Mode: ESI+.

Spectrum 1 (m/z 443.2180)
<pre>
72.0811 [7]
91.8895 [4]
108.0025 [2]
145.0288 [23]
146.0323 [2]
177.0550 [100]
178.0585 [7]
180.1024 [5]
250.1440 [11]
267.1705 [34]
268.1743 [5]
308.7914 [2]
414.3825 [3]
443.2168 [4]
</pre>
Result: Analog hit: Diferuloyl putrescine | COc1cc(C=CC(=O)NCCCCNC(=O)C=Cc2ccc(O)c(OC)c2)ccc1O | [M+H]+ | delta +2.0157 | +H2. 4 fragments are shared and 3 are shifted. That gives C24H30N2O6 ([M+H]+). Likely change: two more hydrogens (a reduced form). Treat the relationship as a lead only. RT = 196 s.
Assigned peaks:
  443.2168 C24H31N2O6+ precursor
  267.1705 C14H23N2O3+
  250.1440 C14H20NO3+
  177.0550 C10H9O3+
  145.0288 C9H5O2+

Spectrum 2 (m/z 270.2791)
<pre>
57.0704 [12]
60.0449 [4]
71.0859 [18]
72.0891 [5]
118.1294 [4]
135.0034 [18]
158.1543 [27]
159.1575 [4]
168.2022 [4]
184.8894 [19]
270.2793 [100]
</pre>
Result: C17H36NO+; most likely C17H35NO as [M+H]+. No structure assigned. RT = 399 s.
Possible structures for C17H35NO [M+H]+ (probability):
  N-octylnonanamide, CCCCCCCCNC(=O)CCCCCCCC, p=0.14
  N,N-bis(2-ethylhexyl)formamide, CCCCC(CC)CN(C=O)CC(CC)CCCC, p=0.12
  N,N-dioctylformamide, CCCCCCCCN(C=O)CCCCCCCC, p=0.04
  7-methyl-N-octyloctanamide, CCCCCCCCNC(=O)CCCCCC(C)C, p=0.04
  not listed, p=0.66
Assigned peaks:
  270.2793 C17H36NO+ precursor
  158.1543 C9H20NO+
  71.0859 C5H11+
  60.0449 C2H6NO+
  57.0704 C4H9+

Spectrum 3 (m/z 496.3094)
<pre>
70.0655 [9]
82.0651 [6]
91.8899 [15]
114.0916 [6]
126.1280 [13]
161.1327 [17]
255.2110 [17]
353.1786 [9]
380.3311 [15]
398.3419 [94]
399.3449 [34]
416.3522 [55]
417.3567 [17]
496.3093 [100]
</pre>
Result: C27H46NO5S+; most likely C27H45NO5S as [M+H]+. No structure assigned. RT = 219 s.
Possible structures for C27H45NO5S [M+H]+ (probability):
  CC1CCC2(NC1)OC1CC3C4CCC5CC(OS(=O)(=O)O)CCC5(C)C4CCC3(C)C1C2C (in silico), p=0.19
  not listed, p=0.81
Assigned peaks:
  496.3093 C27H46NO5S+ precursor
  416.3522 C27H46NO2+
  398.3419 C27H44NO+
  353.1786 C19H29O4S+
  255.2110 C19H27+
  161.1327 C12H17+
  126.1280 C8H16N+
  114.0916 C6H12NO+
  82.0651 C5H8N+
  70.0655 C4H8N+

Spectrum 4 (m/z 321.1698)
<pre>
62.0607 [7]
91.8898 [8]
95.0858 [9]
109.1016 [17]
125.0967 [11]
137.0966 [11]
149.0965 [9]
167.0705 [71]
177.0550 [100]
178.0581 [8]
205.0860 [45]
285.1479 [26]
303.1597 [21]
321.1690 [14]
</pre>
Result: Composition C18H25O5+; not identified further. RT = 248 s.
Assigned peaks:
  321.1690 C18H25O5+ precursor
  303.1597 C18H23O4+
  205.0860 C12H13O3+
  177.0550 C10H9O3+
  167.0705 C9H11O3+
  149.0965 C10H13O+
  137.0966 C9H13O+
  125.0967 C8H13O+
  109.1016 C8H13+
  95.0858 C7H11+

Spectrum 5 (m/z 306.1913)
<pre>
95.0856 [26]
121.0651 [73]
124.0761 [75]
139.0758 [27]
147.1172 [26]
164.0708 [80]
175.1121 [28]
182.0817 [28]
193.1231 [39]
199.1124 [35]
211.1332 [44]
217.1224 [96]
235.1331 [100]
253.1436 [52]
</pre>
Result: Composition C14H28NO6+; not identified further. RT = 180 s.
Assigned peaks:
  253.1436 C14H21O4+
  235.1331 C14H19O3+
  217.1224 C14H17O2+
  211.1332 C12H19O3+
  193.1231 C12H17O2+
  175.1121 C12H15O+
  164.0708 C9H10NO2+
  147.1172 C11H15+
  139.0758 C8H11O2+
  121.0651 C8H9O+
  95.0856 C7H11+

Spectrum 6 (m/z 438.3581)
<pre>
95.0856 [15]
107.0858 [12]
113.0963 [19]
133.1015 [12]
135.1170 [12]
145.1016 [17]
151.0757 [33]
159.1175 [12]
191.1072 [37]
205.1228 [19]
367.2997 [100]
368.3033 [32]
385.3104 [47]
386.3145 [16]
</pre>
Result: C26H48NO4+; most likely C26H44O4 as [M+NH4]+. No structure assigned. RT = 297 s.
Possible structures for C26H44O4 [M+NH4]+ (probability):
  CCC(=O)CCC(C)C1CCC2C3C(O)CC4CC(O)CCC4(C)C3CC(O)C12C, p=0.05
  CC(=O)CCCC(C)C1CCC2C3C(O)CC4CC(O)CCC4(C)C3CC(O)C12C (in silico), p=0.03
  CC(C=O)CC(C)C1CCC2C3C(O)C(C)C4CC(O)CCC4(C)C3CC(O)C12C, p=0.03
  not listed, p=0.89
Assigned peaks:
  385.3104 C26H41O2+
  367.2997 C26H39O+
  205.1228 C13H17O2+
  191.1072 C12H15O2+
  159.1175 C12H15+
  151.0757 C9H11O2+
  145.1016 C11H13+
  135.1170 C10H15+
  133.1015 C10H13+
  113.0963 C7H13O+
  107.0858 C8H11+
  95.0856 C7H11+

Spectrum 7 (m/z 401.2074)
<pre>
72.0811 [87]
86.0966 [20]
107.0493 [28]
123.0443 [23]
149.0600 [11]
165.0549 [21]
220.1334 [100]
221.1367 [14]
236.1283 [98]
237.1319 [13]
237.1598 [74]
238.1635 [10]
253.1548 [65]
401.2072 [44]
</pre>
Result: C22H29N2O5+; most likely C22H28N2O5 as [M+H]+. No structure assigned. RT = 168 s.
Possible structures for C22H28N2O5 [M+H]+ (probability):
  O=C(CCc1ccc(O)cc1)NCCCCNC(=O)CCc1ccc(O)c(O)c1 (in silico), p=0.21
  not listed, p=0.79
Assigned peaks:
  401.2072 C22H29N2O5+ precursor
  253.1548 C13H21N2O3+
  237.1598 C13H21N2O2+
  236.1283 C13H18NO3+
  220.1334 C13H18NO2+
  165.0549 C9H9O3+
  149.0600 C9H9O2+
  123.0443 C7H7O2+
  107.0493 C7H7O+
  86.0966 C5H12N+
  72.0811 C4H10N+

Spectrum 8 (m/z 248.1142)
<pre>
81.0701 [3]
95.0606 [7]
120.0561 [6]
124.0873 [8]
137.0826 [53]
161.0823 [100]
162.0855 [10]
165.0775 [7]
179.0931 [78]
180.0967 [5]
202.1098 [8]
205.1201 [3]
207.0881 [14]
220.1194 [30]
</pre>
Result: Ion formula probably C11H14N5O2+. RT = 484 s.
Assigned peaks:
  220.1194 C10H14N5O+
  207.0881 C9H11N4O2+
  202.1098 C10H12N5+
  179.0931 C8H11N4O+
  165.0775 C7H9N4O+
  161.0823 C8H9N4+
  137.0826 C6H9N4+
  124.0873 C6H10N3+
  120.0561 C6H6N3+
  95.0606 C5H7N2+

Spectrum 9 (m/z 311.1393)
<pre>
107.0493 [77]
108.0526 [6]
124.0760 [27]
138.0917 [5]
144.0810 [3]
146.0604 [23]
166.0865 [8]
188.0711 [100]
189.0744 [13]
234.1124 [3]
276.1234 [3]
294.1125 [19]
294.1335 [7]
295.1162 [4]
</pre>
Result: C18H19N2O3+; most likely C18H18N2O3 as [M+H]+. No structure assigned. RT = 176 s.
Assigned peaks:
  294.1125 C18H16NO3+
  188.0711 C11H10NO2+
  166.0865 C9H12NO2+
  146.0604 C9H8NO+
  138.0917 C8H12NO+
  124.0760 C7H10NO+
  107.0493 C7H7O+

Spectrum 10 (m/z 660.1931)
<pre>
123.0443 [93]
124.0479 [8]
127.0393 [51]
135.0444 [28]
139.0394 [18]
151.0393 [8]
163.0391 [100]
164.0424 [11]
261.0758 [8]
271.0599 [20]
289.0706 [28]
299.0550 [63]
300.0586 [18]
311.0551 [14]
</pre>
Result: C31H34NO15+; most likely C31H30O15 as [M+NH4]+. No structure assigned. RT = 169 s.
Assigned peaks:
  311.0551 C17H11O6+
  299.0550 C16H11O6+
  289.0706 C15H13O6+
  271.0599 C15H11O5+
  261.0758 C14H13O5+
  163.0391 C9H7O3+
  151.0393 C8H7O3+
  139.0394 C7H7O3+
  135.0444 C8H7O2+
  127.0393 C6H7O3+
  123.0443 C7H7O2+

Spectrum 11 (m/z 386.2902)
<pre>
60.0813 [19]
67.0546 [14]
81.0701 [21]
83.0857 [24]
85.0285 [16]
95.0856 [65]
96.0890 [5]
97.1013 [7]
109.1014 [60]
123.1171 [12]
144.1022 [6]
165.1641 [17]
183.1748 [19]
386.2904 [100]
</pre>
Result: Composition C21H40NO5+; not identified further. RT = 257 s.
Assigned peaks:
  386.2904 C21H40NO5+ precursor
  183.1748 C12H23O+
  165.1641 C12H21+
  144.1022 C7H14NO2+
  123.1171 C9H15+
  109.1014 C8H13+
  97.1013 C7H13+
  95.0856 C7H11+
  85.0285 C4H5O2+
  83.0857 C6H11+
  81.0701 C6H9+
  67.0546 C5H7+
  60.0813 C3H10N+

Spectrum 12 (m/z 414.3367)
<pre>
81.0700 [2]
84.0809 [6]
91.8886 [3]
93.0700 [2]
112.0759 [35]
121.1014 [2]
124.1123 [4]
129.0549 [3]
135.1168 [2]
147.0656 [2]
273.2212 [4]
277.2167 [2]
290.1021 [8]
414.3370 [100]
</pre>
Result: Composition C27H44NO2+; not identified further. RT = 218 s.
Possible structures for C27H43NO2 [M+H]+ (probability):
  CC1=C2CC3C(CCC4CC(O)CCC43C)C2CCC12OC1CC(C)CNC1C2C, p=0.12
  CC1C=CC2(NC1)OC1CC3C4CCC5CC(O)CCC5(C)C4CCC3(C)C1C2C (in silico), p=0.06
  CC1CN=C(C(=O)C(C)C2CCC3C4CCC5CC(O)CCC5(C)C4CCC23C)C1, p=0.05
  CC1CNC2=C(C1)OC1CC3C4CCC5CC(O)CCC5(C)C4CCC3(C)C1C2C, p=0.05
  not listed, p=0.72
Assigned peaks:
  414.3370 C27H44NO2+ precursor
  277.2167 C18H29O2+
  273.2212 C19H29O+
  135.1168 C10H15+
  124.1123 C8H14N+
  121.1014 C9H13+
  112.0759 C6H10NO+
  93.0700 C7H9+
  84.0809 C5H10N+
  81.0700 C6H9+

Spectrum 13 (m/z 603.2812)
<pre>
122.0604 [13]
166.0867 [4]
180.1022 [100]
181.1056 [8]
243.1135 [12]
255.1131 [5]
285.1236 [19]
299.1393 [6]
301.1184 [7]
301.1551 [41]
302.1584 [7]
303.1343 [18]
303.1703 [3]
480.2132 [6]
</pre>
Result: C33H39N4O7+; most likely C33H38N4O7 as [M+H]+. No structure assigned. RT = 226 s.
Assigned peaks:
  480.2132 C26H30N3O6+
  303.1343 C16H19N2O4+
  301.1551 C17H21N2O3+
  301.1184 C16H17N2O4+
  299.1393 C17H19N2O3+
  285.1236 C16H17N2O3+
  255.1131 C15H15N2O2+
  243.1135 C14H15N2O2+
  180.1022 C10H14NO2+
  166.0867 C9H12NO2+
  122.0604 C7H8NO+

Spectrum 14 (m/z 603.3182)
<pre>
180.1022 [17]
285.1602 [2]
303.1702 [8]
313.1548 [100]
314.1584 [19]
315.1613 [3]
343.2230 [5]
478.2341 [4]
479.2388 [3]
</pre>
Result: Composition C34H43N4O6+; not identified further. RT = 334 s.
Assigned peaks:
  478.2341 C27H32N3O5+
  343.2230 C17H31N2O5+
  313.1548 C18H21N2O3+
  303.1702 C17H23N2O3+
  180.1022 C10H14NO2+

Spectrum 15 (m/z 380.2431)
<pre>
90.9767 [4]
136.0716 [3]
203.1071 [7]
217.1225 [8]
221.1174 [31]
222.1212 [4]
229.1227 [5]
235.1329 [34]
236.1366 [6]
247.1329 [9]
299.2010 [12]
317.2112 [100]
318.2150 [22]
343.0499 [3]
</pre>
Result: C21H34NO5+; most likely C21H30O5 as [M+NH4]+. No structure assigned. Likely class: Prenol lipids. RT = 286 s.
Assigned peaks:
  317.2112 C20H29O3+
  299.2010 C20H27O2+
  247.1329 C15H19O3+
  235.1329 C14H19O3+
  221.1174 C13H17O3+
  217.1225 C14H17O2+
  203.1071 C13H15O2+

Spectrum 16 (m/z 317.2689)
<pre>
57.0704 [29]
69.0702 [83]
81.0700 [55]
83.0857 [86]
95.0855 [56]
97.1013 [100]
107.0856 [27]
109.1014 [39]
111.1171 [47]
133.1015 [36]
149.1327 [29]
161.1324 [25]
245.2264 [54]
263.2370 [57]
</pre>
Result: C18H37O4+; most likely C18H36O4 as [M+H]+. No structure assigned. Likely class: Fatty Acyls. RT = 302 s.
Assigned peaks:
  263.2370 C18H31O+
  245.2264 C18H29+
  161.1324 C12H17+
  149.1327 C11H17+
  133.1015 C10H13+
  111.1171 C8H15+
  109.1014 C8H13+
  107.0856 C8H11+
  97.1013 C7H13+
  95.0855 C7H11+
  83.0857 C6H11+
  81.0700 C6H9+
  69.0702 C5H9+
  57.0704 C4H9+

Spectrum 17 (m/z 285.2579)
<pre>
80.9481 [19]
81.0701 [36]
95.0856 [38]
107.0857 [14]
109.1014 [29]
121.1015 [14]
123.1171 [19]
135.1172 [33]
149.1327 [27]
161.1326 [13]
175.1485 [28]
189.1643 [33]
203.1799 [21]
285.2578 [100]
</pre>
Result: Composition C21H33+; not identified further. Likely class: Steroids and steroid derivatives. RT = 304 s.
Possible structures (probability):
  pregnanediol, CC(O)C1CCC2C3CCC4CC(O)CCC4(C)C3CCC12C as [M+H-2H2O]+, p=0.45
  5alpha-pregnene-3beta-ol, C=CC1CCC2C3CCC4CC(O)CCC4(C)C3CCC12C as [M+H-H2O]+, p=0.04
  not listed, p=0.51
Assigned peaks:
  285.2578 C21H33+ precursor
  203.1799 C15H23+
  189.1643 C14H21+
  175.1485 C13H19+
  161.1326 C12H17+
  149.1327 C11H17+
  135.1172 C10H15+
  123.1171 C9H15+
  121.1015 C9H13+
  109.1014 C8H13+
  107.0857 C8H11+
  95.0856 C7H11+
  81.0701 C6H9+

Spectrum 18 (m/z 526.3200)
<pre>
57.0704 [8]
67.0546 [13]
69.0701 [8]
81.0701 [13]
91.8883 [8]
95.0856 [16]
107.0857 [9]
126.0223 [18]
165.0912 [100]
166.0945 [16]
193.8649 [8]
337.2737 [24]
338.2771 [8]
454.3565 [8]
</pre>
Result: Composition C28H48NO6S+; not identified further. RT = 328 s.
Assigned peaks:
  337.2737 C21H37O3+
  165.0912 C10H13O2+
  126.0223 C2H8NO3S+
  107.0857 C8H11+
  95.0856 C7H11+
  81.0701 C6H9+
  69.0701 C5H9+
  67.0546 C5H7+
  57.0704 C4H9+

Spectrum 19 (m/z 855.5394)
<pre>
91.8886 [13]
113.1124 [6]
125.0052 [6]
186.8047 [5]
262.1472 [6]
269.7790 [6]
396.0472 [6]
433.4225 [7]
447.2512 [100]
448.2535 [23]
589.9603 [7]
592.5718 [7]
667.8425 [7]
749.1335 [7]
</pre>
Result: Composition C48H80KO10+; not identified further. This ion alone may not settle the call. RT = 258 s.
Assigned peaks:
  447.2512 C24H40KO5+

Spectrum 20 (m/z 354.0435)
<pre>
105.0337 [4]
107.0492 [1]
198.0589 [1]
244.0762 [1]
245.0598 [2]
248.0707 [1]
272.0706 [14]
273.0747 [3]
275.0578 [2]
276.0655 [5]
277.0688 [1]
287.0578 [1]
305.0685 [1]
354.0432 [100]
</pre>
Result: C18H12NO5S+; most likely C18H11NO5S as [M+H]+. No structure assigned. RT = 199 s.
Possible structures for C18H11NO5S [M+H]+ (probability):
  2-(1,3-dioxoinden-2-yl)quinoline-8-sulfonic acid, O=C1c2ccccc2C(=O)C1c1ccc2cccc(S(=O)(=O)O)c2n1, p=0.34
  9-hydroxy-3-oxo-1-phenylbenzo[f]isoindole-4-sulfonic acid, O=C1N=C(c2ccccc2)c2c1c(S(=O)(=O)O)c1ccccc1c2O, p=0.08
  2-(1,3-dioxoinden-2-yl)quinoline-6-sulfonic acid, O=C1c2ccccc2C(=O)C1c1ccc2cc(S(=O)(=O)O)ccc2n1, p=0.05
  not listed, p=0.53
Assigned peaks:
  354.0432 C18H12NO5S+ precursor
  276.0655 C17H10NO3+
  275.0578 C17H9NO3+•
  272.0706 C18H10NO2+
  248.0707 C16H10NO2+
  245.0598 C17H9O2+
  244.0762 C17H10NO+
  105.0337 C7H5O+

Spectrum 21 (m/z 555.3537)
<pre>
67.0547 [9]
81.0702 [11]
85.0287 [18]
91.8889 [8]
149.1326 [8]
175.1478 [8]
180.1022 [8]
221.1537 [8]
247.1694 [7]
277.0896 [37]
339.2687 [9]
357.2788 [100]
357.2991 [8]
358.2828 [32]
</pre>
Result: C30H51O9+; most likely C30H50O9 as [M+H]+. No structure assigned. RT = 255 s.
Possible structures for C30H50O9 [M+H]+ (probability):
  chenodeoxycholic acid-3-O-glucoside, CC(CCC(=O)O)C1CCC2C3C(O)CC4CC(OC5OC(CO)C(O)C(O)C5O)CCC4(C)C3CCC12C, p=0.06
  CC(CCC(=O)O)C1CCC2C3CCC4CC(OC5OC(CO)C(O)C(O)C5O)CCC4(C)C3CC(O)C12C, p=0.04
  not listed, p=0.90
Assigned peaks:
  357.2788 C24H37O2+
  247.1694 C16H23O2+
  221.1537 C14H21O2+
  175.1478 C13H19+
  149.1326 C11H17+
  85.0287 C4H5O2+
  81.0702 C6H9+
  67.0547 C5H7+

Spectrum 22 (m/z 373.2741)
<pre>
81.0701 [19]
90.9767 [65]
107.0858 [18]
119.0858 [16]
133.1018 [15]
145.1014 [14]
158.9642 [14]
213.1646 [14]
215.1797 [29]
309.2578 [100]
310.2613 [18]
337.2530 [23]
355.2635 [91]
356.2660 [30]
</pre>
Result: Composition C24H37O3+; not identified further. RT = 364 s.
Assigned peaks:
  355.2635 C24H35O2+
  337.2530 C24H33O+
  309.2578 C23H33+
  215.1797 C16H23+
  213.1646 C16H21+
  145.1014 C11H13+
  133.1018 C10H13+
  119.0858 C9H11+
  107.0858 C8H11+
  81.0701 C6H9+

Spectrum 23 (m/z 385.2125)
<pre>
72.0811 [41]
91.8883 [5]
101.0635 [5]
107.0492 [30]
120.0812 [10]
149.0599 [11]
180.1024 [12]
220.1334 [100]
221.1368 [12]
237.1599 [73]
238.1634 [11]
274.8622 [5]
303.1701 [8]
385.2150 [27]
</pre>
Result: Composition C22H29N2O4+; not identified further. RT = 181 s.
Assigned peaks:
  385.2150 C22H29N2O4+ precursor
  303.1701 C17H23N2O3+
  237.1599 C13H21N2O2+
  220.1334 C13H18NO2+
  180.1024 C10H14NO2+
  149.0599 C9H9O2+
  120.0812 C8H10N+
  107.0492 C7H7O+
  72.0811 C4H10N+

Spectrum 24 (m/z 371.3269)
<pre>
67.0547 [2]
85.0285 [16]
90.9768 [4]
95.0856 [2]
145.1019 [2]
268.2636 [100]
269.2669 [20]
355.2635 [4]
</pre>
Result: Composition C21H43N2O3+; not identified further. RT = 282 s.
Assigned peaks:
  268.2636 C17H34NO+
  85.0285 C4H5O2+

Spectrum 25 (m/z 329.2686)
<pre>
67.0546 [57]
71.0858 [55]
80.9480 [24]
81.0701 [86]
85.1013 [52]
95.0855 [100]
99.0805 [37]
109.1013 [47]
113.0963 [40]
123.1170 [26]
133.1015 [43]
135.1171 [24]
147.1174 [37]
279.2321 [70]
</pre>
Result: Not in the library, but it fragments like FA 18:1;O2 offset by +14.0157 = +CH2. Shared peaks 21, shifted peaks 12. So [M+H]+ of C19H36O4. Likely change: one more CH2 (methylated form or homolog). Treat the relationship as a lead only. RT = 332 s.
Assigned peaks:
  279.2321 C18H31O2+
  147.1174 C11H15+
  135.1171 C10H15+
  133.1015 C10H13+
  123.1170 C9H15+
  113.0963 C7H13O+
  109.1013 C8H13+
  99.0805 C6H11O+
  95.0855 C7H11+
  85.1013 C6H13+
  81.0701 C6H9+
  71.0858 C5H11+
  67.0546 C5H7+

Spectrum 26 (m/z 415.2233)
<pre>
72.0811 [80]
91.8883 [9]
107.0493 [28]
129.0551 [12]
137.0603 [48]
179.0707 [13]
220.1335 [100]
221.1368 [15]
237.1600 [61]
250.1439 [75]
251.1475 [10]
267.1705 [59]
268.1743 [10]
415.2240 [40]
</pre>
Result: C23H31N2O5+; most likely C23H30N2O5 as [M+H]+. No structure assigned. RT = 183 s.
Possible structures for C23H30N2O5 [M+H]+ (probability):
  COc1cc(CCC(=O)NCCCCNC(=O)CCc2ccc(O)cc2)ccc1O (in silico), p=0.21
  not listed, p=0.79
Assigned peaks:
  415.2240 C23H31N2O5+ precursor
  267.1705 C14H23N2O3+
  250.1439 C14H20NO3+
  237.1600 C13H21N2O2+
  220.1335 C13H18NO2+
  179.0707 C10H11O3+
  137.0603 C8H9O2+
  129.0551 C6H9O3+
  107.0493 C7H7O+
  72.0811 C4H10N+

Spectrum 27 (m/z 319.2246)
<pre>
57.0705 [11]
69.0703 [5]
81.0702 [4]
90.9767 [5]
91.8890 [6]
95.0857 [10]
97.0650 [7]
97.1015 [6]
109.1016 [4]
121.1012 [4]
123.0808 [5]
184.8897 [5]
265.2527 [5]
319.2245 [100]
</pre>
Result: Composition C18H32NaO3+; not identified further. This ion alone may not settle the call. RT = 354 s.
Assigned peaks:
  319.2245 C18H32NaO3+ precursor
  123.0808 C8H11O+
  121.1012 C9H13+
  109.1016 C8H13+
  97.1015 C7H13+
  97.0650 C6H9O+
  95.0857 C7H11+
  81.0702 C6H9+
  69.0703 C5H9+
  57.0705 C4H9+

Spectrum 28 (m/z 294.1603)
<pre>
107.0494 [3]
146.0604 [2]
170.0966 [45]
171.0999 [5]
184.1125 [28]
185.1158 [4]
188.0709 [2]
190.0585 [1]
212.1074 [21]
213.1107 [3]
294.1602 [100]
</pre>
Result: [M+H]+, C18H19N3O, Cc1nccn1CC1CCc2c(c3ccccc3n2C)C1=O, ondansetron [level 2]. RT = 175 s.
Assigned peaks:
  294.1602 C18H20N3O+ precursor
  212.1074 C14H14NO+
  184.1125 C13H14N+
  170.0966 C12H12N+

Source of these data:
Sample origin: Homo sapiens
Acquired on: Q Exactive
Preparation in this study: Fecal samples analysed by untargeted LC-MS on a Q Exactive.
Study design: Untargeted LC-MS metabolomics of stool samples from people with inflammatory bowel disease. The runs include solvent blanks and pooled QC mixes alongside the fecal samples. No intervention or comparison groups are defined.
Material: feces
Clinical group: inflammatory bowel disease
Data set: IBD Stool Samples Metabolomics
MassIVE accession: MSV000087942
